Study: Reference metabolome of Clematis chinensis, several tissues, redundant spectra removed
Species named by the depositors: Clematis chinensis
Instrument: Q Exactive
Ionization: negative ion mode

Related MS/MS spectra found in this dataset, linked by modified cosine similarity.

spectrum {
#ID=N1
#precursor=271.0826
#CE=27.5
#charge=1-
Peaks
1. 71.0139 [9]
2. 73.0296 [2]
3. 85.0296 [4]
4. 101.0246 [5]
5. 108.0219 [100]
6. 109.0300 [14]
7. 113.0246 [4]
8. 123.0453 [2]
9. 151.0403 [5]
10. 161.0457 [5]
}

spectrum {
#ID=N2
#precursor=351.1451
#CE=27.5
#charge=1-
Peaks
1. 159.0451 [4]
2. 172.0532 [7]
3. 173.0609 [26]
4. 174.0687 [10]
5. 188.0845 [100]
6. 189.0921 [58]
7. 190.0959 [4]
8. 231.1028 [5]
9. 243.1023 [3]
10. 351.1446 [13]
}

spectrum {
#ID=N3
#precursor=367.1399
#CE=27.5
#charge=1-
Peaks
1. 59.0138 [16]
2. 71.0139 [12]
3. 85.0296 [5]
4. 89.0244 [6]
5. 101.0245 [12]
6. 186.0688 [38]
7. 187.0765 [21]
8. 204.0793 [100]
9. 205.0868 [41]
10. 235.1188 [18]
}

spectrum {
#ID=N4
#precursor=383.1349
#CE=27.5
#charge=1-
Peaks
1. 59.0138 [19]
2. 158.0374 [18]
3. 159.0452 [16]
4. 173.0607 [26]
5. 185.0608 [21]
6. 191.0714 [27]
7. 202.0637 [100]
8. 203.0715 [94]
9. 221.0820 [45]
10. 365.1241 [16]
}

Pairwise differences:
N2 vs N1: delta m/z 80.0625, +C6H8
N3 vs N1: delta m/z 96.0573, +C6H8O
N4 vs N3: delta m/z 15.9950, +O

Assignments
N1: The precursor loses C6H10O5 (an anhydrohexose) to 109.0300. Putatively Arbutin (C12H16O7, [M-H]-): OCC1OC(Oc2ccc(O)cc2)C(O)C(O)C1O No standard was run, so an isomer is possible.
N2: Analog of 2-(hydroxymethyl)-6-[4-hydroxy-2-(3-methylbut-2-enyl)phenoxy]oxane-3,4,5-triol (CC(C)=CCc1cc(O)ccc1OC1OC(CO)C(O)C(O)C1O); mass difference +12.0000, +C. That gives C18H24O7 ([M-H]-). The link is tentative.
N3: Likely formula C18H24O8 ([M-H]-, ion C18H23O8-). (p = 0.99)
N4: Fragments: 221.0820 C12H13O4-, 203.0715 C12H11O3-. Likely formula C18H24O9 ([M-H]-, ion C18H23O9-). (p = 0.99)
